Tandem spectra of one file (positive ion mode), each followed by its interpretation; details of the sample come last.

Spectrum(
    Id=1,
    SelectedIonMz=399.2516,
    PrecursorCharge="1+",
    ms2={57.0726: 38, 101.0960: (117, "C6H13O+"), 143.0082: 43, 199.0726: (1000, "C6H16O5P+"), 243.1011: (72, "C8H20O6P+"), 299.1632: (917, "C12H28O6P+"), 399.2528: (475, "C18H40O7P+ precursor")}
)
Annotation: Tri(butoxyethyl)phosphate, C18H39O7P, [M+H]+, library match (level 2). SMILES CCCCOCCOP(=O)(OCCOCCCC)OCCOCCCC Could also be CCCCOC(C)OP(=O)(OC(C)OCCCC)OC(C)OCCCC. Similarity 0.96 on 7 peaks. Observed at 1295 s.

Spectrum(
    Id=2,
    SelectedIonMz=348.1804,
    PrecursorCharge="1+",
    ms2={99.0447: (844, "C5H7O2+"), 121.0639: (77, "C8H9O+"), 149.0592: (46, "C9H9O2+"), 175.0753: (46, "C11H11O2+"), 193.0848: (486, "C11H13O3+"), 237.1111: (902, "C13H17O4+"), 331.1533: (1000, "C19H23O5+ loss of NH3"), 348.1805: (44, "C19H26NO5+ precursor")}
)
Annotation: Likely formula C19H22O5 ([M+NH4]+, ion C19H26NO5+). Observed at 1291 s.
Possible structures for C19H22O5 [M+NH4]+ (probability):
- O=C(CCOCCOc1ccccc1)OCCOc1ccccc1 (in silico), p=0.19
- not listed, p=0.81

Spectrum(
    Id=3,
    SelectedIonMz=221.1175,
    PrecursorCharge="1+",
    ms2={161.0962: (1000, "C11H13O+ loss of C2H4O2"), 165.0892: 32, 175.1127: (78, "C12H15O+ loss of CH2O2"), 203.1067: (226, "C13H15O2+ loss of H2O"), 219.1421: 48, 221.1161: (192, "C13H17O3+ precursor")}
)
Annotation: Composition C13H17O3+; not identified further. Observed at 1308 s.

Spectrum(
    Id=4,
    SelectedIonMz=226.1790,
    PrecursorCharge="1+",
    ms2={131.0858: (117, "C10H11+ loss of C3H13NO2"), 143.9591: 94, 149.1311: (85, "C11H17+ loss of C2H7NO2"), 163.1472: (92, "C12H19+ loss of CH5NO2"), 173.1325: (384, "C13H17+ loss of 2 H2O + NH3"), 184.8835: 78, 191.1443: (264, "C13H19O+ loss of H2O + NH3"), 208.1736: 86, 209.1517: (312, "C13H21O2+ loss of NH3"), 226.1817: (1000, "C13H24NO2+ precursor")}
)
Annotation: Composition C13H24NO2+; not identified further. Observed at 1482 s.

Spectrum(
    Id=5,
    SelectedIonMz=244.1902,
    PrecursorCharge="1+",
    ms2={97.1024: (88, "C7H13+"), 163.1488: (409, "C12H19+ loss of CH7NO3"), 181.1592: (474, "C12H21O+ loss of CH5NO2"), 198.1251: 128, 198.1838: (103, "C12H24NO+ loss of CH2O2"), 208.1723: 205, 209.1526: (137, "C13H21O2+ loss of H2O + NH3"), 226.1804: (334, "C13H24NO2+ loss of H2O"), 227.1619: (1000, "C13H23O3+ loss of NH3"), 244.1907: (927, "C13H26NO3+ precursor")}
)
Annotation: Composition C13H26NO3+; not identified further. Observed at 1480 s.
Possible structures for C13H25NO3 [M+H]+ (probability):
- 13-amino-13-oxotridecanoic acid, NC(=O)CCCCCCCCCCCC(=O)O (in silico), p=0.11
- not listed, p=0.89

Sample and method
MS platform: TripleTOF 5600
Treatment: 5.13 M NaCl
Method: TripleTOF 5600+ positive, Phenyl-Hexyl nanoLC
Material: culture medium
Run type: medium control
Project: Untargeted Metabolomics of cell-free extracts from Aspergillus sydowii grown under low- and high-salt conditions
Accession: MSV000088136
